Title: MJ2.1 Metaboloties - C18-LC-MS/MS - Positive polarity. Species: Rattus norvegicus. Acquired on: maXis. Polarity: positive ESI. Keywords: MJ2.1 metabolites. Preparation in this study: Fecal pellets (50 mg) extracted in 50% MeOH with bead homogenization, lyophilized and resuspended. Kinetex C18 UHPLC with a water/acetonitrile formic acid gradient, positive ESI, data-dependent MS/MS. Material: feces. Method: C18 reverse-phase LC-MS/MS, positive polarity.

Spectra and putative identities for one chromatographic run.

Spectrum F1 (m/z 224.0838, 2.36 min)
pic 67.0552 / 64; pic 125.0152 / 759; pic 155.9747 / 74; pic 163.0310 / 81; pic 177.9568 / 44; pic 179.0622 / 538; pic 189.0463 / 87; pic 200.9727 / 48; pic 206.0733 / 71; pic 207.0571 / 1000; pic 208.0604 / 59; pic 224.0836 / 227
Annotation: Ion formula C12H15ClNO+; adduct and structure open. Class: Benzene and substituted derivatives. (p = 1.00).
Peaks: 224.0836: C12H15ClNO+ precursor; 207.0571: C12H12ClO+ (NH3 lost); 206.0733: C12H13ClN+ (H2O lost); 189.0463: C12H10Cl+ (H2O + NH3 lost); 179.0622: C11H12Cl+ (CH3NO lost); 163.0310: C10H8Cl+ (C2H7NO lost); 125.0152: C7H6Cl+ (C5H9NO lost); 67.0552: C5H7+

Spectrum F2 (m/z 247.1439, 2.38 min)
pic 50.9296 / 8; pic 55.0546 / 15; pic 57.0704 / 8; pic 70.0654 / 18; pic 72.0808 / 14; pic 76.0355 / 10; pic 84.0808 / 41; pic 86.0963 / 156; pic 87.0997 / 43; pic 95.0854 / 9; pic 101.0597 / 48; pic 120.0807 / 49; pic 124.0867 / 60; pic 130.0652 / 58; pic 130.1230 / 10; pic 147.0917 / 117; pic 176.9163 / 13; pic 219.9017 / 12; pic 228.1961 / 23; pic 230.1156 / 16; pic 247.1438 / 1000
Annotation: Ion formula C14H19N2O2+; adduct and structure open. (p = 0.96).
Peaks: 247.1438: C14H19N2O2+ precursor; 147.0917: C9H11N2+; 130.0652: C9H8N+; 120.0807: C8H10N+; 101.0597: C5H9O2+; 95.0854: C7H11+; 86.0963: C5H12N+; 84.0808: C5H10N+; 72.0808: C4H10N+; 70.0654: C4H8N+; 57.0704: C4H9+; 55.0546: C4H7+

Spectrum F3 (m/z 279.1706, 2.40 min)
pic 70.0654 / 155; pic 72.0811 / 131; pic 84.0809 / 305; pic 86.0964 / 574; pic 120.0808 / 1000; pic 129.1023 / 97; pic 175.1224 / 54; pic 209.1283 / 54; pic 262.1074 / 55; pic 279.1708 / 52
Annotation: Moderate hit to H-Leu-Phe-OH, CC(C)CC(N)C(=O)NC(Cc1ccccc1)C(=O)O; C15H22N2O3 as [M+H]+. The formula is firmer than the structure. Alternative with the same formula: H-Phe-Leu-OH (CC(C)CC(NC(=O)C(N)Cc1ccccc1)C(=O)O). Belongs to Organic acids and derivatives / Carboxylic acids and derivatives.
Peaks: 279.1708: C15H23N2O3+ precursor; 129.1023: C6H13N2O+; 120.0808: C8H10N+; 86.0964: C5H12N+; 84.0809: C5H10N+; 72.0811: C4H10N+; 70.0654: C4H8N+

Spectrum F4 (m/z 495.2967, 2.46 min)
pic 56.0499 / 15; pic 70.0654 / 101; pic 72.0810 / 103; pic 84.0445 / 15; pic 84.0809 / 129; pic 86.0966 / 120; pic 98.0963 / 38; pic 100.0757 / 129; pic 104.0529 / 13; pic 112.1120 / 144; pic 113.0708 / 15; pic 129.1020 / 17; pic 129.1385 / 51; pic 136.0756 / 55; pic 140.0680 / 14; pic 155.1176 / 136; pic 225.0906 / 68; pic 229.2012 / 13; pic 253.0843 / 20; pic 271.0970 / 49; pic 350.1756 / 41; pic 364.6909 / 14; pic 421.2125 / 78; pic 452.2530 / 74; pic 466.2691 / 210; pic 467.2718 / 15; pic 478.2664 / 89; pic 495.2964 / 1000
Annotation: Likely formula C28H38N4O4 ([M+H]+, ion C28H39N4O4+). Class: Macrolactams. (p = 0.93).
Peaks: 495.2964: C28H39N4O4+ precursor; 466.2691: C27H36N3O4+ (CH3N lost); 452.2530: C26H34N3O4+ (C2H5N lost); 421.2125: C25H29N2O4+ (C3H10N2 lost); 350.1756: C22H24NO3+; 225.0906: C15H13O2+; 155.1176: C8H15N2O+; 136.0756: C8H10NO+; 129.1385: C7H17N2+; 129.1020: C6H13N2O+; 113.0708: C5H9N2O+; 112.1120: C7H14N+; 100.0757: C5H10NO+; 98.0963: C6H12N+; 86.0966: C5H12N+; 84.0809: C5H10N+; 84.0445: C4H6NO+; 72.0810: C4H10N+; 70.0654: C4H8N+; 56.0499: C3H6N+
Ranked candidates for C28H38N4O4 [M+H]+: O=C1CC2NCCCNCCCCN(CCCN1)C(=O)CCc1ccc(O)c(c1)Oc1ccc2cc1 (in silico) 0.17; O=C1CC2NCCCNCCCCN(CCCN1)C(=O)C(Cc1ccc(O)cc1)c1cc2ccc1O (in silico) 0.03; other 0.80

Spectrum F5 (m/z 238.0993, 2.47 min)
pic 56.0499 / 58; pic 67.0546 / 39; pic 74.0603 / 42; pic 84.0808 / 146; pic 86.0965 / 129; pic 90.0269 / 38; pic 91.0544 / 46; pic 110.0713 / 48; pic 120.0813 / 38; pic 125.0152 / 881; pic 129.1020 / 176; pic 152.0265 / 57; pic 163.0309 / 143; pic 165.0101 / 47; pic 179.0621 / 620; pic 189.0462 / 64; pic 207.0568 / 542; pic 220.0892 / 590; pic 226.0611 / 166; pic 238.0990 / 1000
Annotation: Formula C13H16ClNO, ion [M+H]+. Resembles Ketamine (CNC1(c2ccccc2Cl)CCCCC1=O) but not peak for peak; possibly an isomer. Class: Benzene and substituted derivatives.
Peaks: 238.0990: C13H17ClNO+ precursor; 220.0892: C13H15ClN+ (H2O lost); 207.0568: C12H12ClO+ (CH5N lost); 189.0462: C12H10Cl+ (CH7NO lost); 179.0621: C11H12Cl+ (C2H5NO lost); 165.0101: C9H6ClO+ (C4H11N lost); 163.0309: C10H8Cl+ (C3H9NO lost); 152.0265: C8H7ClN+ (C5H10O lost); 125.0152: C7H6Cl+; 67.0546: C5H7+

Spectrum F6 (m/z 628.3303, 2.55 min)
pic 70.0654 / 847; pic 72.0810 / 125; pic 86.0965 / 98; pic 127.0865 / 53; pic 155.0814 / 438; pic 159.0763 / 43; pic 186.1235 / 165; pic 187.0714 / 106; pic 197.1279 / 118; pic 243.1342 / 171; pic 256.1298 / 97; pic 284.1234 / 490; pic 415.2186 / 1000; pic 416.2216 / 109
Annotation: Likely formula C27H45N7O10 ([M+H]+, ion C27H46N7O10+). Class: Carboxylic acids and derivatives. (p = 0.92).
Peaks: 415.2186: C18H31N4O7+; 284.1234: C12H18N3O5+; 197.1279: C10H17N2O2+; 187.0714: C7H11N2O4+; 186.1235: C8H16N3O2+; 159.0763: C6H11N2O3+; 155.0814: C7H11N2O2+; 127.0865: C6H11N2O+; 86.0965: C5H12N+; 72.0810: C4H10N+; 70.0654: C4H8N+

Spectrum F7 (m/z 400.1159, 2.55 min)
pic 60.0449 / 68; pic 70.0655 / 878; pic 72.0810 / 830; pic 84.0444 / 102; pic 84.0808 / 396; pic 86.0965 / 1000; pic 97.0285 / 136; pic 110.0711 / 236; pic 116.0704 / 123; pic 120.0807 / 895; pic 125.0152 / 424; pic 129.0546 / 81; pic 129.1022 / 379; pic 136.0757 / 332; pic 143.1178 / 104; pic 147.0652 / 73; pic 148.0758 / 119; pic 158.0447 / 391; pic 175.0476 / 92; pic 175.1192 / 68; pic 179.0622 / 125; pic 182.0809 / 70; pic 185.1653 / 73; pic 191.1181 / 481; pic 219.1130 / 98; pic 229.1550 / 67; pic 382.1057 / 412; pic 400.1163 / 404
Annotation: Ion C17H15FN7O4+; neutral C17H14FN7O4, RDBE 14; structure open.
Peaks: 400.1163: C17H15FN7O4+ precursor; 382.1057: C17H13FN7O3+ (H2O lost); 182.0809: C9H12NO3+; 179.0622: C9H8FN2O+; 158.0447: C6H8NO4+; 148.0758: C9H10NO+; 136.0757: C8H10NO+; 129.0546: C6H9O3+; 125.0152: C5H2FN2O+; 120.0807: C8H10N+; 116.0704: C5H10NO2+; 110.0711: C5H8N3+; 84.0808: C5H10N+; 84.0444: C4H6NO+; 70.0655: C4H8N+; 60.0449: C2H6NO+

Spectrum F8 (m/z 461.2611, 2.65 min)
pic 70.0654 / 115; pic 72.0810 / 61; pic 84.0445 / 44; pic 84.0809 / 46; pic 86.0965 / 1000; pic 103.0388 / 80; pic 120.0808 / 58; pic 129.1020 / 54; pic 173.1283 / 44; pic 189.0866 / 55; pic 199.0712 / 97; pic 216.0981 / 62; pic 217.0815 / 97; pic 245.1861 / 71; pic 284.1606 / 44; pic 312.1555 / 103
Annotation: Likely formula C20H36N4O8 ([M+H]+, ion C20H37N4O8+). Class: Polypeptides. (p = 0.97).
Peaks: 312.1555: C14H22N3O5+; 284.1606: C13H22N3O4+; 245.1861: C12H25N2O3+; 217.0815: C8H13N2O5+; 216.0981: C8H14N3O4+; 199.0712: C8H11N2O4+; 189.0866: C7H13N2O4+; 173.1283: C8H17N2O2+; 129.1020: C6H13N2O+; 120.0808: C8H10N+; 103.0388: C4H7O3+; 86.0965: C5H12N+; 84.0809: C5H10N+; 84.0445: C4H6NO+; 72.0810: C4H10N+; 70.0654: C4H8N+

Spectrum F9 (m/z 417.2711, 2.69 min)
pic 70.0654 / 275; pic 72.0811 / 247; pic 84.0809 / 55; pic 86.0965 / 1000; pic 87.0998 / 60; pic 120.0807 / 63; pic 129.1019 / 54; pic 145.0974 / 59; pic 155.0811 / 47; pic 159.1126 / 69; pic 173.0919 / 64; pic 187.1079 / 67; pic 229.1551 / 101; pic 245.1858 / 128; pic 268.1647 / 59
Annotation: Likely formula C19H36N4O6 ([M+H]+, ion C19H37N4O6+). Class: Polypeptides. (p = 0.95).
Peaks: 268.1647: C13H22N3O3+; 245.1858: C12H25N2O3+; 229.1551: C11H21N2O3+; 187.1079: C8H15N2O3+; 173.0919: C7H13N2O3+; 159.1126: C7H15N2O2+; 155.0811: C7H11N2O2+; 145.0974: C6H13N2O2+; 129.1019: C6H13N2O+; 120.0807: C8H10N+; 86.0965: C5H12N+; 84.0809: C5H10N+; 72.0811: C4H10N+; 70.0654: C4H8N+
Ranked candidates for C19H36N4O6 [M+H]+: CCC(C)C(NC(=O)C(CC(C)C)NC(=O)C(NC(=O)C(C)N)C(C)O)C(=O)O (in silico) 0.07; CCC(C)C(NC(=O)C(NC(=O)C(C)N)C(C)O)C(=O)NC(CC(C)C)C(=O)O (in silico) 0.04; CCC(C)C(NC(=O)C(NC(=O)C(NC(=O)C(C)N)C(C)O)C(C)CC)C(=O)O (in silico) 0.03; other 0.86

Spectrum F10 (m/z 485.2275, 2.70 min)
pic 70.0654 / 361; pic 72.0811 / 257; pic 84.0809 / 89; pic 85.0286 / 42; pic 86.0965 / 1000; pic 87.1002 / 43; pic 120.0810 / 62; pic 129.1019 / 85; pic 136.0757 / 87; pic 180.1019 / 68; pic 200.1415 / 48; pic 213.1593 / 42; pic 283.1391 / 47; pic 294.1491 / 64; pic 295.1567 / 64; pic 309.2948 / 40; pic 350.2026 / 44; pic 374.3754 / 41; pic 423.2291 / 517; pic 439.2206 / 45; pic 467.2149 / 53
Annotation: Formula only (level 4): ion C26H33N2O7+; adduct uncertain.
Peaks: 423.2291: C25H31N2O4+ (CH2O3 lost); 294.1491: C19H20NO2+; 213.1593: C11H21N2O2+; 180.1019: C10H14NO2+; 136.0757: C8H10NO+; 129.1019: C6H13N2O+; 120.0810: C8H10N+; 86.0965: C5H12N+; 85.0286: C4H5O2+; 84.0809: C5H10N+; 72.0811: C4H10N+; 70.0654: C4H8N+

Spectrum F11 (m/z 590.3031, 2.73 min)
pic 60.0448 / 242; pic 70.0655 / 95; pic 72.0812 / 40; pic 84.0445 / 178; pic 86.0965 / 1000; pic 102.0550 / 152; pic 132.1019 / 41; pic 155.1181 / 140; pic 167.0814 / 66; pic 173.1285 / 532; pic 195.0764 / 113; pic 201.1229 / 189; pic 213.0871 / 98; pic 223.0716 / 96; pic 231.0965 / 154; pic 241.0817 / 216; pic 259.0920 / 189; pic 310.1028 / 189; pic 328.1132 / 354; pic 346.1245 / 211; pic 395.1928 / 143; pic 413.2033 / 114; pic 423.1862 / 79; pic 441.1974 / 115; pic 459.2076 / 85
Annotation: Likely formula C25H43N5O11 ([M+H]+, ion C25H44N5O11+). Class: Polypeptides. (p = 0.99).
Peaks: 459.2076: C19H31N4O9+; 441.1974: C19H29N4O8+; 423.1862: C18H31O11+; 346.1245: C13H20N3O8+; 328.1132: C13H18N3O7+; 310.1028: C13H16N3O6+; 259.0920: C10H15N2O6+; 241.0817: C10H13N2O5+; 231.0965: C7H13N5O4+•; 223.0716: C10H11N2O4+; 213.0871: C9H13N2O4+; 201.1229: C9H17N2O3+; 195.0764: C9H11N2O3+; 173.1285: C8H17N2O2+; 167.0814: C8H11N2O2+; 155.1181: C8H15N2O+; 132.1019: C6H14NO2+; 102.0550: C4H8NO2+; 86.0965: C5H12N+; 84.0445: C4H6NO+; 72.0812: C4H10N+; 70.0655: C4H8N+; 60.0448: C2H6NO+

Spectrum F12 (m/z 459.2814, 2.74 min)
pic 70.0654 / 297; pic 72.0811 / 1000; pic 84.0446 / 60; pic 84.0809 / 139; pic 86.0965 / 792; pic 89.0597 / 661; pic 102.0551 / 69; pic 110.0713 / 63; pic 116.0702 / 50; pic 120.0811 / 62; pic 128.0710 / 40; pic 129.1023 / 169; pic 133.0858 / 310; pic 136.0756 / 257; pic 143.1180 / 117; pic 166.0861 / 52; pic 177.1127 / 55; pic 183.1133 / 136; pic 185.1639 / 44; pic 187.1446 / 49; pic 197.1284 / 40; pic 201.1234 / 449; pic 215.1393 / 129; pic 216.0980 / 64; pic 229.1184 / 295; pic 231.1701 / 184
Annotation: Likely formula C21H38N4O7 ([M+H]+, ion C21H39N4O7+). (p = 0.92).
Peaks: 231.1701: C11H23N2O3+; 229.1184: C10H17N2O4+; 216.0980: C8H14N3O4+; 215.1393: C10H19N2O3+; 201.1234: C9H17N2O3+; 197.1284: C10H17N2O2+; 187.1446: C9H19N2O2+; 185.1639: C10H21N2O+; 183.1133: C9H15N2O2+; 166.0861: C9H12NO2+; 143.1180: C7H15N2O+; 136.0756: C8H10NO+; 133.0858: C6H13O3+; 129.1023: C6H13N2O+; 128.0710: C6H10NO2+; 120.0811: C8H10N+; 116.0702: C5H10NO2+; 110.0713: C5H8N3+; 102.0551: C4H8NO2+; 89.0597: C4H9O2+; 86.0965: C5H12N+; 84.0809: C5H10N+; 84.0446: C4H6NO+; 72.0811: C4H10N+; 70.0654: C4H8N+

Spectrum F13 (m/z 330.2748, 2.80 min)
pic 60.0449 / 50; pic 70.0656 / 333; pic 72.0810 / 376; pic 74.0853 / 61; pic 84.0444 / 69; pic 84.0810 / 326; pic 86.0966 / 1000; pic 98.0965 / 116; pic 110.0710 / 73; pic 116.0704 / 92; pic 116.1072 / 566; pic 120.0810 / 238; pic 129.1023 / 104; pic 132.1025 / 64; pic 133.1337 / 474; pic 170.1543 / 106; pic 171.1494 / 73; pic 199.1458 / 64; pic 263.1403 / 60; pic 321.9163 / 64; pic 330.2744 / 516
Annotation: Likely formula C17H35N3O3 ([M+H]+, ion C17H36N3O3+). Class: Carboxylic acids and derivatives. (p = 0.92).
Peaks: 330.2744: C17H36N3O3+ precursor; 171.1494: C9H19N2O+; 170.1543: C10H20NO+; 133.1337: C6H17N2O+; 132.1025: C6H14NO2+; 129.1023: C6H13N2O+; 120.0810: C8H10N+; 116.1072: C6H14NO+; 116.0704: C5H10NO2+; 110.0710: C5H8N3+; 98.0965: C6H12N+; 86.0966: C5H12N+; 84.0810: C5H10N+; 84.0444: C4H6NO+; 72.0810: C4H10N+; 70.0656: C4H8N+; 60.0449: C2H6NO+

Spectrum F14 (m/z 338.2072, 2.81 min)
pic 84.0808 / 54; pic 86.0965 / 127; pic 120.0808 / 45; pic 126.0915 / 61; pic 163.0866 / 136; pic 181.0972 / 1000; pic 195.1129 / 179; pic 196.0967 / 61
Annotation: Tentative composition C17H28N3O4+. Another ion of the same compound would help confirm this. (p = 0.69).
Peaks: 196.0967: C10H14NO3+; 195.1129: C10H15N2O2+; 181.0972: C9H13N2O2+; 163.0866: C9H11N2O+; 126.0915: C7H12NO+; 120.0808: C8H10N+; 86.0965: C5H12N+; 84.0808: C5H10N+

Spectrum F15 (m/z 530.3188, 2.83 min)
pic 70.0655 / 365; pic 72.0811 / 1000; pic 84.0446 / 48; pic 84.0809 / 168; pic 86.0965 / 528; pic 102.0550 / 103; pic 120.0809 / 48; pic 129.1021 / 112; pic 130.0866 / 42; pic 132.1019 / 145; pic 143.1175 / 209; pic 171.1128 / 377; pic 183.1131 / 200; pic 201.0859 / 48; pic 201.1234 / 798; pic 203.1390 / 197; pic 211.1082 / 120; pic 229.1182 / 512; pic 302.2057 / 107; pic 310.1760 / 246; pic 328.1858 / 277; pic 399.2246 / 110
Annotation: Likely formula C24H43N5O8 ([M+H]+, ion C24H44N5O8+). Class: Carboxylic acids and derivatives. (p = 0.95).
Peaks: 399.2246: C18H31N4O6+; 328.1858: C15H26N3O5+; 310.1760: C15H24N3O4+; 229.1182: C10H17N2O4+; 211.1082: C10H15N2O3+; 203.1390: C9H19N2O3+; 201.1234: C9H17N2O3+; 183.1131: C9H15N2O2+; 171.1128: C8H15N2O2+; 143.1175: C7H15N2O+; 132.1019: C6H14NO2+; 130.0866: C6H12NO2+; 129.1021: C6H13N2O+; 120.0809: C8H10N+; 102.0550: C4H8NO2+; 86.0965: C5H12N+; 84.0809: C5H10N+; 84.0446: C4H6NO+; 72.0811: C4H10N+; 70.0655: C4H8N+

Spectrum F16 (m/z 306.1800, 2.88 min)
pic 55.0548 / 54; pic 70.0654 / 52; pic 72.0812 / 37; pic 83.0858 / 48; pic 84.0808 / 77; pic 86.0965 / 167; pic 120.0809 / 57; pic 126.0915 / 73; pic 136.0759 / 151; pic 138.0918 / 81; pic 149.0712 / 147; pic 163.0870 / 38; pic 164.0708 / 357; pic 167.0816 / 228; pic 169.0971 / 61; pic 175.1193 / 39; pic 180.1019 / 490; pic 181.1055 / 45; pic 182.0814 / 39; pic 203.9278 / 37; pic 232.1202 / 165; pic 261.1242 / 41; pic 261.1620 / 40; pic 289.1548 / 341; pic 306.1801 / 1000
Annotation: Ion formula C16H24N3O3+; adduct and structure open. (p = 0.98).
Peaks: 306.1801: C16H24N3O3+ precursor; 289.1548: C16H21N2O3+ (NH3 lost); 261.1242: C14H17N2O3+ (C2H7N lost); 232.1202: C13H16N2O2+•; 182.0814: C9H12NO3+; 180.1019: C10H14NO2+; 169.0971: C8H13N2O2+; 167.0816: C8H11N2O2+; 164.0708: C9H10NO2+; 163.0870: C9H11N2O+; 149.0712: C8H9N2O+; 138.0918: C8H12NO+; 136.0759: C8H10NO+; 126.0915: C7H12NO+; 120.0809: C8H10N+; 86.0965: C5H12N+; 84.0808: C5H10N+; 83.0858: C6H11+; 72.0812: C4H10N+; 70.0654: C4H8N+; 55.0548: C4H7+

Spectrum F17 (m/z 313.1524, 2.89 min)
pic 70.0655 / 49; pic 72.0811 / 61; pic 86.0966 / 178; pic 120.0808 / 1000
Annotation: [M+H]+ of C18H20N2O3: Phe-Phe, NC(Cc1ccccc1)C(=O)NC(Cc1ccccc1)C(=O)O, or an isomer much like it. Class: Carboxylic acids and derivatives. (p = 0.93).
Peaks: 120.0808: C8H10N+; 86.0966: C5H12N+; 72.0811: C4H10N+; 70.0655: C4H8N+
Ranked candidates for C18H20N2O3 [M+H]+: Phe-Phe, NC(Cc1ccccc1)C(=O)NC(Cc1ccccc1)C(=O)O 0.93; other 0.07

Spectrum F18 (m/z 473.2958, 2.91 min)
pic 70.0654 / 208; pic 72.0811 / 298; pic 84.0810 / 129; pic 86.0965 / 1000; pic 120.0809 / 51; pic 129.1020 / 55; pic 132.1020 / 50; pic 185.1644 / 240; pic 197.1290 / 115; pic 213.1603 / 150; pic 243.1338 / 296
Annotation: Likely formula C22H40N4O7 ([M+H]+, ion C22H41N4O7+). (p = 0.98).
Peaks: 243.1338: C11H19N2O4+; 213.1603: C11H21N2O2+; 197.1290: C10H17N2O2+; 185.1644: C10H21N2O+; 132.1020: C6H14NO2+; 129.1020: C6H13N2O+; 120.0809: C8H10N+; 86.0965: C5H12N+; 84.0810: C5H10N+; 72.0811: C4H10N+; 70.0654: C4H8N+

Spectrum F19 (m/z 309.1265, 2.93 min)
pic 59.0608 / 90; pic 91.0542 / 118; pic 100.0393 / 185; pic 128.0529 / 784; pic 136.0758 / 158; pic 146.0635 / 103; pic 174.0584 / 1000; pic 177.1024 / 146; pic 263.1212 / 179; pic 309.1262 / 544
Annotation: Ion formula C15H21N2O3S+; adduct and structure open. Class: Carboxylic acids and derivatives. (p = 1.00).
Peaks: 309.1262: C15H21N2O3S+ precursor; 263.1212: C14H19N2OS+ (CH2O2 lost); 177.1024: C10H13N2O+; 174.0584: C7H12NO2S+; 146.0635: C6H12NOS+; 136.0758: C8H10NO+; 128.0529: C6H10NS+; 100.0393: C4H6NO2+; 91.0542: C7H7+; 59.0608: C2H7N2+

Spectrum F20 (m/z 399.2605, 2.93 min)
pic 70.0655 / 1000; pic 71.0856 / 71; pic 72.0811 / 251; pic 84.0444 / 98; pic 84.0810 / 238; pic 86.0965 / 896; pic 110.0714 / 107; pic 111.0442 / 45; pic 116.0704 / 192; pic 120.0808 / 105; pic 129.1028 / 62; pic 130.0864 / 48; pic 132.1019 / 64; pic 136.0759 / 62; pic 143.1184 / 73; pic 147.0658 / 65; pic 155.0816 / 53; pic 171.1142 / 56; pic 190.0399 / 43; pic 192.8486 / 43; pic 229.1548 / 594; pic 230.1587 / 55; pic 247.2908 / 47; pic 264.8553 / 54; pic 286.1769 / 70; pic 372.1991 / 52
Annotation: Likely formula C19H34N4O5 ([M+H]+, ion C19H35N4O5+). Class: Polypeptides. (p = 0.97).
Peaks: 286.1769: C13H24N3O4+; 229.1548: C11H21N2O3+; 155.0816: C7H11N2O2+; 143.1184: C7H15N2O+; 136.0759: C8H10NO+; 132.1019: C6H14NO2+; 130.0864: C6H12NO2+; 129.1028: C6H13N2O+; 120.0808: C8H10N+; 116.0704: C5H10NO2+; 111.0442: C6H7O2+; 110.0714: C5H8N3+; 86.0965: C5H12N+; 84.0810: C5H10N+; 84.0444: C4H6NO+; 72.0811: C4H10N+; 71.0856: C5H11+; 70.0655: C4H8N+
Ranked candidates for C19H34N4O5 [M+H]+: CCC(C)C(NC(=O)CN)C(=O)NC(C(=O)N1CCCC1C(=O)O)C(C)CC (in silico) 0.07; CCC(C)C(NC(=O)CN)C(=O)NC(CC(C)C)C(=O)N1CCCC1C(=O)O (in silico) 0.06; other 0.87

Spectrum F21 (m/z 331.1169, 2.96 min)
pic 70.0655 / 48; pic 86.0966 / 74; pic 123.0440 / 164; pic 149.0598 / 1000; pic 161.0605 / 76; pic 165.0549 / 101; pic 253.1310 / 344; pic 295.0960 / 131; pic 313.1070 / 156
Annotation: Likely formula C18H18O6 ([M+H]+, ion C18H19O6+). Class: Furanoid lignans. (p = 0.96).
Peaks: 313.1070: C18H17O5+ (H2O lost); 295.0960: C18H15O4+ (2 H2O lost); 165.0549: C9H9O3+; 161.0605: C10H9O2+; 149.0598: C9H9O2+; 123.0440: C7H7O2+
Ranked candidates for C18H18O6 [M+H]+: 3,4-bis[(3,4-dihydroxyphenyl)methyl]oxolan-2-one, O=C1OCC(Cc2ccc(O)c(O)c2)C1Cc1ccc(O)c(O)c1 0.13; O=C1OCC(Cc2cc(O)cc(O)c2)C1Cc1cc(O)cc(O)c1 (in silico) 0.06; other 0.81

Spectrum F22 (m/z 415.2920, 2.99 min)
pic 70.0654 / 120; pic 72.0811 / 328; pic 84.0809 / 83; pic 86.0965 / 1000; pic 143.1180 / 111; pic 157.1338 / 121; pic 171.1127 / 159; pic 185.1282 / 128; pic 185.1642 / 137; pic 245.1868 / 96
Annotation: Likely formula C20H38N4O5 ([M+H]+, ion C20H39N4O5+). Class: Polypeptides. (p = 0.94).
Peaks: 245.1868: C12H25N2O3+; 185.1642: C10H21N2O+; 185.1282: C9H17N2O2+; 171.1127: C8H15N2O2+; 157.1338: C8H17N2O+; 143.1180: C7H15N2O+; 86.0965: C5H12N+; 84.0809: C5H10N+; 72.0811: C4H10N+; 70.0654: C4H8N+
Ranked candidates for C20H38N4O5 [M+H]+: CCC(C)C(NC(=O)C(NC(=O)C(NC(=O)C(C)N)C(C)CC)C(C)C)C(=O)O (in silico) 0.07; CCC(C)C(NC(=O)C(C)N)C(=O)NC(C(=O)NC(CC(C)C)C(=O)O)C(C)C (in silico) 0.03; other 0.90
